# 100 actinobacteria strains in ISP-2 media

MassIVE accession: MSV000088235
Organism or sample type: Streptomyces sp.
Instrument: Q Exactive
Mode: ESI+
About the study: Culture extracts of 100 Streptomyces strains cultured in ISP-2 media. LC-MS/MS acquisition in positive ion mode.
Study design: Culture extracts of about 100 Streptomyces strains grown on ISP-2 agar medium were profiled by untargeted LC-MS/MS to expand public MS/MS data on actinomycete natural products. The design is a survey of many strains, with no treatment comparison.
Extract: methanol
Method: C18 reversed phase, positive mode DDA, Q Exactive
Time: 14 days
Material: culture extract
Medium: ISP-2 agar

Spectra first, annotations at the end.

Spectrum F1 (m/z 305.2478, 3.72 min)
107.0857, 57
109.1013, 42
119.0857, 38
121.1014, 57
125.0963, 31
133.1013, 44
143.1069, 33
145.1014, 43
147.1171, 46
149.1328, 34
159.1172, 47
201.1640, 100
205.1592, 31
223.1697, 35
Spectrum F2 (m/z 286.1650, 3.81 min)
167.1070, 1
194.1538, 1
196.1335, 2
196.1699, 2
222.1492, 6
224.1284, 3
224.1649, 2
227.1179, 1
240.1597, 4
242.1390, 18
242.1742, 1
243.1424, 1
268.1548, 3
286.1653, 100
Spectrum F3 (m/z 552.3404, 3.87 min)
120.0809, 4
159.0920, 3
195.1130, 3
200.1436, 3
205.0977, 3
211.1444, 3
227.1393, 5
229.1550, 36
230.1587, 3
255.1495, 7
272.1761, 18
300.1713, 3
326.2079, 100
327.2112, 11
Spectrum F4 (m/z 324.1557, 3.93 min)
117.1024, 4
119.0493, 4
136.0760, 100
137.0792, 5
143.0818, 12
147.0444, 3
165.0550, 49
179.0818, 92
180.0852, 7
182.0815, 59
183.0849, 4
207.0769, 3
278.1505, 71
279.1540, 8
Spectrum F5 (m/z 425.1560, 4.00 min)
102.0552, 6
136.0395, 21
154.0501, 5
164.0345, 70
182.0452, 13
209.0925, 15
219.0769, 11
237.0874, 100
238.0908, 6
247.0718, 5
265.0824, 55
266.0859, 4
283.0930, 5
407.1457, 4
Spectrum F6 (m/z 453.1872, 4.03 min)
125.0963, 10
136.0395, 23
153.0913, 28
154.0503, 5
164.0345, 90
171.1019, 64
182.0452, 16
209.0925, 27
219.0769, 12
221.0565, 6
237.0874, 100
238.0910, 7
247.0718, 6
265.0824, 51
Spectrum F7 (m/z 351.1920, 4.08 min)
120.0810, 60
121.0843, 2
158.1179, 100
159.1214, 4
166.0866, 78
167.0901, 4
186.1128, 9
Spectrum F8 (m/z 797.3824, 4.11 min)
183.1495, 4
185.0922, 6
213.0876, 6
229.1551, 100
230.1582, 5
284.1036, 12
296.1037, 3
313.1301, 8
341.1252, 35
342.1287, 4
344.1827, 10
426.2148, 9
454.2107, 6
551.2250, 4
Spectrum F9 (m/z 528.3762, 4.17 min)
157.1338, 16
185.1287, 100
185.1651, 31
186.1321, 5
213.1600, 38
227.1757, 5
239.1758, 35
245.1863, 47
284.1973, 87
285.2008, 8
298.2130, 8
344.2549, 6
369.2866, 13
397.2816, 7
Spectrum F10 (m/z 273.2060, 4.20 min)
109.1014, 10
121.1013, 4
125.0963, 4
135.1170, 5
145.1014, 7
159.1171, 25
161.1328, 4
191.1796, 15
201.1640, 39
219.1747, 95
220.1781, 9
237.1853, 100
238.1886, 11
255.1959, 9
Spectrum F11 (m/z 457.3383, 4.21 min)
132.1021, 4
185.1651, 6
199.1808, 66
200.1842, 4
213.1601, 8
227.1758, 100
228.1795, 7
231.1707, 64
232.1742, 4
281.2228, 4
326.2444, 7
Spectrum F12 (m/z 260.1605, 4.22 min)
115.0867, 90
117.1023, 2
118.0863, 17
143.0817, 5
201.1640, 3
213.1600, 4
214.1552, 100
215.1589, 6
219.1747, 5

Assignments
F1 (305.2478): Composition C20H33O2+; not identified further. Estimated probability 1.00.
Peaks:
- 107.0857 = C8H11+
- 109.1013 = C8H13+
- 119.0857 = C9H11+
- 121.1014 = C9H13+
- 125.0963 = C8H13O+
- 133.1013 = C10H13+
- 143.1069 = C8H15O2+
- 145.1014 = C11H13+
- 147.1171 = C11H15+
- 149.1328 = C11H17+
- 159.1172 = C12H15+
- 201.1640 = C15H21+
- 205.1592 = C14H21O+
- 223.1697 = C14H23O2+ (loss of C6H10)
F2 (286.1650): Composition C14H24NO5+; not identified further. Estimated probability 0.96.
Peaks:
- 167.1070 = C10H15O2+
- 194.1538 = C12H20NO+ (loss of C2H4O4)
- 196.1335 = C11H18NO2+ (loss of C3H6O3)
- 196.1699 = C12H22NO+ (loss of C2H2O4)
- 222.1492 = C13H20NO2+ (loss of CH2O2 + H2O)
- 224.1284 = C12H18NO3+ (loss of C2H6O2)
- 224.1649 = C13H22NO2+ (loss of CH2O3)
- 240.1597 = C13H22NO3+ (loss of CH2O2)
- 242.1390 = C12H20NO4+ (loss of C2H4O)
- 242.1742 = C13H24NO3+ (loss of CO2)
- 268.1548 = C14H22NO4+ (loss of H2O)
- 286.1653 = C14H24NO5+ precursor
F3 (552.3404): Composition C27H46N5O7+; not identified further.
Peaks:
- 227.1393 = C11H19N2O3+
- 229.1550 = C11H21N2O3+
- 255.1495 = C16H19N2O+
- 272.1761 = C16H22N3O+
- 326.2079 = C16H28N3O4+
F4 (324.1557): C15H22N3O5+; most likely C15H21N3O5 as [M+H]+. No structure assigned. Estimated probability 0.90.
Ranked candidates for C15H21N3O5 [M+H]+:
- Ala-Ala-Tyr, CC(N)C(=O)NC(C)C(=O)NC(Cc1ccc(O)cc1)C(=O)O 14%
- not listed 86%
Peaks:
- 119.0493 = C8H7O+
- 136.0760 = C8H10NO+
- 143.0818 = C6H11N2O2+
- 165.0550 = C9H9O3+
- 179.0818 = C9H11N2O2+
- 182.0815 = C9H12NO3+
- 278.1505 = C14H20N3O3+ (loss of CH2O2)
F5 (425.1560): C19H25N2O9+; most likely C19H24N2O9 as [M+H]+. No structure assigned.
Peaks:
- 102.0552 = C4H8NO2+
- 136.0395 = C7H6NO2+
- 154.0501 = C7H8NO3+
- 164.0345 = C8H6NO3+
- 182.0452 = C8H8NO4+
- 209.0925 = C10H13N2O3+
- 219.0769 = C11H11N2O3+
- 237.0874 = C11H13N2O4+
- 247.0718 = C12H11N2O4+
- 265.0824 = C12H13N2O5+
- 283.0930 = C12H15N2O6+
- 407.1457 = C19H23N2O8+ (loss of H2O)
F6 (453.1872): C21H29N2O9+; most likely C21H28N2O9 as [M+H]+. No structure assigned.
Peaks:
- 125.0963 = C8H13O+
- 136.0395 = C7H6NO2+
- 153.0913 = C9H13O2+
- 154.0503 = C7H8NO3+
- 164.0345 = C8H6NO3+
- 171.1019 = C9H15O3+
- 182.0452 = C8H8NO4+
- 209.0925 = C10H13N2O3+
- 219.0769 = C11H11N2O3+
- 221.0565 = C10H9N2O4+
- 237.0874 = C11H13N2O4+
- 247.0718 = C12H11N2O4+
- 265.0824 = C12H13N2O5+
F7 (351.1920): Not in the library, but it fragments like Phe-C6:0 (CCCCCC(=O)NC(Cc1ccccc1)C(=O)O) offset by +87.0320 = +C3H5NO2. Formula C18H26N2O5, [M+H]+. The formula is firmer than the structure.
Peaks:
- 120.0810 = C8H10N+
- 158.1179 = C8H16NO2+
- 166.0866 = C9H12NO2+
- 186.1128 = C9H16NO3+
F8 (797.3824): Not annotated.
F9 (528.3762): C26H50N5O6+; most likely C26H49N5O6 as [M+H]+. No structure assigned. Estimated probability 0.96.
Peaks:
- 157.1338 = C8H17N2O+
- 185.1287 = C9H17N2O2+
- 185.1651 = C10H21N2O+
- 213.1600 = C11H21N2O2+
- 227.1757 = C12H23N2O2+
- 239.1758 = C13H23N2O2+
- 245.1863 = C12H25N2O3+
- 284.1973 = C14H26N3O3+
- 298.2130 = C15H28N3O3+
- 344.2549 = C17H34N3O4+
- 369.2866 = C19H37N4O3+
- 397.2816 = C20H37N4O4+
F10 (273.2060): C15H29O4+; most likely C15H28O4 as [M+H]+. No structure assigned.
Peaks:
- 109.1014 = C8H13+
- 121.1013 = C9H13+
- 125.0963 = C8H13O+
- 135.1170 = C10H15+
- 145.1014 = C11H13+
- 159.1171 = C12H15+
- 161.1328 = C12H17+
- 191.1796 = C14H23+ (loss of CH6O4)
- 201.1640 = C15H21+ (loss of H8O4)
- 219.1747 = C15H23O+ (loss of 3 H2O)
- 237.1853 = C15H25O2+ (loss of 2 H2O)
- 255.1959 = C15H27O3+ (loss of H2O)
F11 (457.3383): C23H45N4O5+; most likely C23H44N4O5 as [M+H]+. No structure assigned. Estimated probability 1.00.
Peaks:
- 185.1651 = C10H21N2O+
- 199.1808 = C11H23N2O+
- 213.1601 = C11H21N2O2+
- 227.1758 = C12H23N2O2+
- 231.1707 = C11H23N2O3+
- 281.2228 = C16H29N2O2+
- 326.2444 = C17H32N3O3+
F12 (260.1605): C11H22N3O4+; most likely C11H21N3O4 as [M+H]+. No structure assigned. Likely class: Carboxylic acids and derivatives.
Ranked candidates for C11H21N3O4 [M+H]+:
- Ala-Ala-Val, CC(N)C(=O)NC(C)C(=O)NC(C(=O)O)C(C)C 14%
- not listed 86%
Peaks:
- 115.0867 = C5H11N2O+
- 118.0863 = C5H12NO2+
- 143.0817 = C6H11N2O2+
- 214.1552 = C10H20N3O2+ (loss of CH2O2)
